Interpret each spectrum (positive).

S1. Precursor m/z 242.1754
81.0701, 19 [C6H9+]; 95.0857, 29 [C7H11+]; 97.0649, 9 [C6H9O+]; 105.0702, 10 [C8H9+]; 119.0857, 18 [C9H11+]; 121.1011, 8 [C9H13+]; 123.0806, 14 [C8H11O+]; 133.1014, 16 [C10H13+]; 135.1167, 9 [C10H15+]; 137.1328, 16 [C10H17+]; 147.1172, 8 [C11H15+ (loss of C2H9NO3)]; 161.1328, 100 [C12H17+ (loss of CH7NO3)]; 171.1171, 23 [C13H15+ (loss of H9NO3)]; 179.1433, 60 [C12H19O+ (loss of CH5NO2)]; 189.1276, 43 [C13H17O+ (loss of 2 H2O + NH3)]; 207.1384, 30 [C13H19O2+ (loss of H2O + NH3)]; 225.1487, 17 [C13H21O3+ (loss of NH3)]; 242.1750, 29 [precursor]
Composition C13H24NO3+; not identified further. tR 6.4 min.

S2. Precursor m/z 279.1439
87.0442, 20 [C4H7O2+]; 89.0598, 16 [C4H9O2+]; 99.0443, 1; 103.0391, 100 [C4H7O3+]; 103.0756, 3; 131.0705, 4 [C6H11O3+]; 133.0858, 4 [C6H13O3+]; 147.0653, 12 [C6H11O4+]; 149.0235, 8 [C8H5O3+]; 163.0968, 2; 175.0968, 1; 177.1121, 2; 191.0913, 6 [C8H15O5+ (loss of C4H8O2)]; 219.0571, 6
Composition C12H23O7+; not identified further. tR 2.8 min.

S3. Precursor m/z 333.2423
81.0700, 9 [C6H9+]; 85.1014, 34 [C6H13+]; 89.0598, 38; 95.0856, 15 [C7H11+]; 107.0855, 11 [C8H11+]; 119.0855, 9 [C9H11+]; 121.1015, 14 [C9H13+]; 123.1168, 15 [C9H15+]; 127.0753, 10 [C7H11O2+]; 133.0862, 9; 149.1325, 12 [C11H17+]; 151.0967, 26; 157.0868, 12 [C8H13O3+]; 173.0107, 18; 177.1639, 9 [C13H21+]; 201.1641, 16 [C15H21+]; 315.2339, 10; 333.2427, 100 [precursor]
Composition C21H33O3+; not identified further. tR 10.8 min.
Possible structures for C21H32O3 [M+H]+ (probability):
- COC(=O)CC1(C)CCC2(O1)C(C)=CCC1=C(C)C(C)CCC12C (6%)
- COC(=O)CC1(C)C=CC2(O1)C(C)=CCC1C(C)(C)CCCC12C (in silico) (4%)
- other (90%)

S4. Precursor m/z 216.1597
79.0545, 3 [C6H7+]; 81.0701, 4 [C6H9+]; 93.0699, 6 [C7H9+]; 95.0855, 4 [C7H11+]; 97.0648, 6 [C6H9O+]; 100.0757, 3 [C5H10NO+]; 107.0856, 7 [C8H11+]; 111.1169, 3 [C8H15+]; 114.0914, 3; 121.1012, 3; 135.1168, 26 [C10H15+ (loss of CH7NO3)]; 145.1011, 3; 152.1434, 23 [C10H18N+ (loss of CH2O2 + H2O)]; 153.1274, 15 [C10H17O+ (loss of CH5NO2)]; 163.1117, 5 [C11H15O+ (loss of 2 H2O + NH3)]; 170.1540, 9 [C10H20NO+ (loss of CH2O2)]; 180.1382, 6 [C11H18NO+ (loss of 2 H2O)]; 198.1489, 100 [C11H20NO2+ (loss of H2O)]
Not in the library, but it fragments like a known compound (CCCC(C)CC(CN)CC(=O)O) offset by +27.9949 = +CO. So [M+H]+ of C11H21NO3. The scaffold is a hypothesis. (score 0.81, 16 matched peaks). tR 5.8 min.

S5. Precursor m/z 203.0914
83.0494, 33 [C5H7O+]; 84.9598, 5; 97.0649, 3; 97.1013, 2; 101.0599, 82 [C5H9O2+]; 111.0443, 100 [C6H7O2+ (loss of C3H8O3)]; 123.0804, 5 [C8H11O+ (loss of CH4O4)]; 125.0597, 2; 125.0960, 3; 129.0548, 85 [C6H9O3+ (loss of C3H6O2)]; 138.9862, 3; 139.0755, 5 [C8H11O2+ (loss of CH2O2 + H2O)]; 144.1023, 9; 147.0654, 27 [C6H11O4+ (loss of C3H4O)]; 157.0865, 6 [C8H13O3+ (loss of CH2O2)]; 162.0071, 6; 185.0800, 3; 203.0913, 58 [precursor]
Likely formula C9H14O5 ([M+H]+, ion C9H15O5+). tR 2.5 min.
Possible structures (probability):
- 6-(2,3-dihydroxypropoxy)-6-oxohexanoic acid, O=C(O)CCCCC(=O)OCC(O)CO as [M+H-H2O]+ (9%)
- 6-(oxiran-2-ylmethoxy)-6-oxohexanoic acid, O=C(O)CCCCC(=O)OCC1CO1 as [M+H]+ (3%)
- O=C1CCCCC(=O)OCC(O)CO1 as [M+H]+ (in silico) (3%)
- other (85%)

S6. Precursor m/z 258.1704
81.0701, 12 [C6H9+]; 83.0494, 7 [C5H7O+]; 95.0855, 6 [C7H11+]; 107.0859, 7 [C8H11+]; 111.0442, 30 [C6H7O2+]; 135.1167, 6 [C10H15+]; 145.1013, 9 [C11H13+]; 149.1329, 14 [C11H17+]; 159.1169, 10 [C12H15+ (loss of CH9NO4)]; 167.1432, 48 [C11H19O+ (loss of C2H5NO3)]; 169.1009, 6 [C13H13+ (loss of H11NO4)]; 177.1276, 15 [C12H17O+ (loss of CH7NO3)]; 187.1119, 9 [C13H15O+ (loss of H9NO3)]; 195.1380, 28 [C12H19O2+ (loss of CH5NO2)]; 205.1225, 25 [C13H17O2+ (loss of 2 H2O + NH3)]; 223.1331, 33 [C13H19O3+ (loss of H2O + NH3)]; 240.1597, 56 [C13H22NO3+ (loss of H2O)]; 241.1438, 100 [C13H21O4+ (loss of NH3)]
Composition C13H24NO4+; not identified further. tR 5.5 min.

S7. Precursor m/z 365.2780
126.0527, 40 [C4H9NNaO2+]; 148.0097, 2; 224.9402, 3; 240.2325, 24 [C15H30NO+]; 262.2145, 42 [C15H29NNaO+]; 307.2725, 53 [C17H36N2NaO+ (loss of C2H2O2)]; 309.9008, 2; 365.2780, 100 [precursor]
Lauramidopropyl betaine, CCCCCCCCCCCC(=O)NCCC[N+](C)(C)CC(=O)[O-] or a close isomer (C19H38N2O3, [M+Na]+). tR 8.6 min.
Possible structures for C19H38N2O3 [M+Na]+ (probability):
- Lauramidopropyl betaine, CCCCCCCCCCCC(=O)NCCC[N+](C)(C)CC(=O)[O-] (94%)
- other (6%)

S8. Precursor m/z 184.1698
81.0702, 14 [C6H9+]; 83.0858, 60 [C6H11+]; 93.0699, 21 [C7H9+ (loss of C4H13NO)]; 95.0856, 18 [C7H11+ (loss of C4H11NO)]; 97.0650, 24 [C6H9O+ (loss of C5H13N)]; 100.0757, 18 [C5H10NO+ (loss of C6H12)]; 101.9844, 28; 107.0854, 18 [C8H11+ (loss of C3H11NO)]; 109.1013, 15 [C8H13+ (loss of C3H9NO)]; 111.0807, 22 [C7H11O+ (loss of C4H11N)]; 113.9639, 17; 114.0916, 19 [C6H12NO+ (loss of C5H10)]; 114.9658, 14; 119.9949, 31; 121.1014, 16 [C9H13+ (loss of C2H9NO)]; 149.1326, 79 [C11H17+ (loss of H2O + NH3)]; 167.1432, 58 [C11H19O+ (loss of NH3)]; 184.1697, 100 [precursor]
Composition C11H22NO+; not identified further. tR 6.6 min.

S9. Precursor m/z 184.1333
79.0544, 16 [C6H7+]; 81.0701, 29 [C6H9+]; 83.0493, 9 [C5H7O+]; 86.0602, 11; 93.0700, 40 [C7H9+ (loss of C3H9NO2)]; 95.0856, 14 [C7H11+ (loss of C3H7NO2)]; 97.0649, 19 [C6H9O+ (loss of C4H9NO)]; 97.1013, 37 [C7H13+ (loss of C3H5NO2)]; 100.0758, 15; 107.0856, 14 [C8H11+ (loss of C2H7NO2)]; 111.1169, 13 [C8H15+ (loss of C2H3NO2)]; 121.1013, 100 [C9H13+ (loss of CH5NO2)]; 131.0856, 9 [C10H11+ (loss of 2 H2O + NH3)]; 138.1278, 62 [C9H16N+ (loss of CH2O2)]; 139.1118, 54 [C9H15O+ (loss of CH3NO)]; 149.0962, 17 [C10H13O+ (loss of H2O + NH3)]; 156.1385, 23 [C9H18NO+ (loss of CO)]; 184.1334, 91 [precursor]
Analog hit: Sebacic acid | O=C(O)CCCCCCCCC(=O)O | [M+H-H2O]+ | delta -0.9840 | +HN -O. Ion formula C10H18NO2+. The formula is firmer than the structure. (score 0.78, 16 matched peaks). tR 5.0 min.

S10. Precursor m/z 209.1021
84.9599, 27; 85.9632, 5; 87.0441, 5 [C4H7O2+]; 89.0598, 22 [C4H9O2+]; 102.0550, 2; 102.9704, 7; 103.0391, 100 [C4H7O3+]; 107.0703, 2; 120.9810, 3; 125.9862, 3; 126.9896, 1; 133.0859, 8 [C6H13O3+ (loss of C2H4O3)]; 143.9969, 9; 145.0008, 6; 149.0600, 2; 150.0631, 3; 151.0967, 4 [C6H15O4+ (loss of C2H2O2)]; 162.0076, 1
Likely formula C8H16O6 ([M+H]+, ion C8H17O6+). tR 1.2 min.
Possible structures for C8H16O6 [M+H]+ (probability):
- 2-[2-(2-hydroxyethoxy)ethoxy]ethyl 2-hydroxyacetate, O=C(CO)OCCOCCOCCO (14%)
- other (86%)

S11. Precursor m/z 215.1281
81.0700, 7 [C6H9+]; 91.0543, 16 [C7H7+]; 93.0699, 5 [C7H9+]; 95.0855, 4; 101.0233, 3; 105.0699, 9 [C8H9+]; 107.0857, 11 [C8H11+]; 109.1012, 22 [C8H13+]; 119.0857, 4; 123.1167, 5 [C9H15+ (loss of C2H4O4)]; 133.1013, 87 [C10H13+ (loss of CH6O4)]; 143.0854, 4; 151.1119, 48 [C10H15O+ (loss of CH2O2 + H2O)]; 161.0962, 17; 169.1223, 4; 179.1067, 11; 197.1174, 6; 215.1278, 100 [precursor]
Level 3: C11H18O4 | [M+H]+ | 2-Undecenedioic acid or isomer | O=C(O)C=CCCCCCCCC(=O)O Shorthand FA 11:2;O2. Class: Lipids and lipid-like molecules / Fatty Acyls. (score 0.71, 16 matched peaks). tR 6.0 min.

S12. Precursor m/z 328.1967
87.0442, 100 [C4H7O2+]; 89.0599, 21 [C4H9O2+]; 131.0705, 29 [C6H11O3+]; 133.0864, 7 [C6H13O3+]; 158.1364, 6; 177.0760, 11 [C7H13O5+]; 202.8457, 5; 218.2342, 5; 219.1234, 59 [C10H19O5+]; 237.1332, 31 [C10H21O6+ (loss of C3H9NO2)]; 260.7766, 6; 265.1281, 7 [C11H21O7+ (loss of C2H9NO)]; 283.1391, 84 [C11H23O8+ (loss of C2H7N)]; 328.1976, 12 [precursor]
Likely formula C13H26O8 ([M+NH4]+, ion C13H30NO8+). tR 2.1 min.

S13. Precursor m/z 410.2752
87.0443, 5 [C4H7O2+]; 89.0598, 82 [C4H9O2+]; 107.0707, 2; 109.1013, 2; 131.0704, 3; 133.0860, 100 [C6H13O3+]; 139.1119, 1; 154.1229, 3; 172.1333, 13 [C9H18NO2+]; 175.0970, 3; 177.1122, 9 [C8H17O4+]; 183.1376, 2; 199.1331, 29 [C11H19O3+]; 221.1387, 10 [C10H21O5+]; 239.1503, 2; 375.2382, 3; 379.0969, 1; 393.2484, 5 [C19H37O8+ (loss of NH3)]
Tentative composition C19H40NO8+. tR 7.0 min.

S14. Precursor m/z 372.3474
81.0701, 60 [C6H9+]; 83.0857, 74 [C6H11+]; 95.0853, 67 [C7H11+]; 97.1012, 100 [C7H13+]; 107.0859, 18 [C8H11+]; 109.1013, 41 [C8H13+]; 111.1163, 39 [C8H15+]; 121.1012, 27 [C9H13+]; 123.1170, 30 [C9H15+]; 133.1015, 20 [C10H13+]; 147.1169, 20 [C11H15+]; 255.2330, 17 [C16H31O2+]; 283.2637, 71 [C18H35O2+ (loss of C4H11NO)]; 319.2990, 38 [C22H39O+ (loss of 2 H2O + NH3)]; 331.2240, 21; 336.3279, 16; 354.3356, 26; 355.3218, 34 [C22H43O3+ (loss of NH3)]
Composition C22H46NO3+; not identified further. tR 10.5 min.

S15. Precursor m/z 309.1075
99.0440, 1 [C5H7O2+]; 125.1330, 1; 141.0882, 1 [C6H14NaO2+]; 146.9819, 18 [C2H5NaO4P+]; 147.0806, 1; 164.9922, 2 [C2H7NaO5P+]; 191.0080, 14 [C4H9NaO5P+]; 203.0441, 1; 209.0187, 19 [C4H11NaO6P+]; 233.8113, 1; 247.0707, 16 [C8H17NaO5P+ (loss of C2H6O2)]; 265.0817, 8 [C8H19NaO6P+ (loss of C2H4O)]; 266.0983, 1; 291.1229, 1; 309.1068, 100 [precursor]
Likely formula C10H23O7P ([M+Na]+, ion C10H23NaO7P+). tR 4.6 min.

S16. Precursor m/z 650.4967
91.9945, 1; 99.0442, 1; 123.1172, 1; 127.8973, 1; 292.2252, 21 [C16H31NNaO2+]; 381.2609, 10 [C20H38NaO5+]; 462.3560, 49 [C26H49NNaO4+]; 537.6211, 2; 624.5320, 2; 650.4969, 100 [precursor]
Likely formula C36H69NO7 ([M+Na]+, ion C36H69NNaO7+). Likely class: Fatty Acyls. tR 12.0 min.

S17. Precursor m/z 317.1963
81.0701, 5 [C6H9+]; 83.0494, 15 [C5H7O+]; 83.0858, 5 [C6H11+]; 93.0699, 7 [C7H9+]; 95.0855, 6 [C7H11+]; 97.0650, 9 [C6H9O+]; 101.0598, 80 [C5H9O2+]; 107.0857, 11 [C8H11+]; 111.0442, 100; 111.0806, 4; 111.1169, 4; 129.0547, 78 [C6H9O3+]; 135.1170, 49 [C10H15+]; 147.0654, 60 [C6H11O4+]; 153.1276, 62 [C10H17O+]; 171.1382, 45; 281.1751, 17 [C16H25O4+ (loss of 2 H2O)]; 299.1865, 9 [C16H27O5+ (loss of H2O)]
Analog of 3-hydroxydecanoyl glutamic acid (CCCCCCCC(O)CC(=O)NC(CCC(=O)O)C(=O)O); mass difference -0.9952, +CH -N. Ion C16H29O6+, neutral C16H28O6. The formula is firmer than the structure. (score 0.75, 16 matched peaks). tR 8.5 min.

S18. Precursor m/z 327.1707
89.0599, 12; 95.0491, 2; 95.0848, 1; 98.9842, 1; 99.0555, 11 [C4H7N2O+]; 107.0491, 9 [C7H7O+]; 131.0852, 1; 133.0862, 5; 134.0896, 1; 135.0806, 100 [C9H11O+]; 173.0970, 1; 241.1229, 2; 255.1376, 2; 267.1394, 5; 327.1715, 60 [precursor]
Likely formula C19H22N2O3 ([M+H]+, ion C19H23N2O3+). Likely class: Benzene and substituted derivatives. tR 6.7 min.
Possible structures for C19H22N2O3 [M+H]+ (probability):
- CC(C)(c1ccc(O)cc1)c1ccc(OCC2CN=C(N)O2)cc1 (in silico) (20%)
- other (80%)

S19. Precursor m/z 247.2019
81.0704, 2; 97.1012, 4; 101.0597, 4; 107.0857, 2; 121.1012, 10 [C9H13+]; 124.0875, 7; 131.0859, 3; 138.1280, 3; 139.1118, 4 [C9H15O+]; 147.1172, 2; 149.0961, 4; 156.1383, 3; 166.1229, 2; 182.9567, 2; 184.1334, 100 [C10H18NO2+ (loss of C2H9NO)]; 200.9661, 2; 202.1433, 11 [C10H20NO3+ (loss of C2H7N)]; 229.1588, 2
Composition C12H27N2O3+; not identified further. tR 5.0 min.

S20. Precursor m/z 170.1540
81.0701, 18 [C6H9+ (loss of C4H11NO)]; 83.0856, 21 [C6H11+ (loss of C4H9NO)]; 86.0603, 15 [C4H8NO+ (loss of C6H12)]; 87.9559, 10; 93.0699, 17 [C7H9+ (loss of C3H11NO)]; 95.0856, 26 [C7H11+ (loss of C3H9NO)]; 97.0649, 27 [C6H9O+ (loss of C4H11N)]; 100.0758, 23 [C5H10NO+ (loss of C5H10)]; 107.0856, 30 [C8H11+ (loss of C2H9NO)]; 109.1017, 13 [C8H13+ (loss of C2H7NO)]; 111.0806, 15 [C7H11O+ (loss of C3H9N)]; 111.1170, 34 [C8H15+ (loss of C2H5NO)]; 114.0915, 24 [C6H12NO+ (loss of C4H8)]; 128.1434, 12 [C8H18N+ (loss of C2H2O)]; 135.1169, 74 [C10H15+ (loss of H2O + NH3)]; 146.9817, 10; 153.1277, 70 [C10H17O+ (loss of NH3)]; 170.1541, 100 [precursor]
Composition C10H20NO+; not identified further. tR 5.8 min.

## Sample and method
Source given for the study: environmental samples
Instrument: Q Exactive
Material: aerosol filter extract
Data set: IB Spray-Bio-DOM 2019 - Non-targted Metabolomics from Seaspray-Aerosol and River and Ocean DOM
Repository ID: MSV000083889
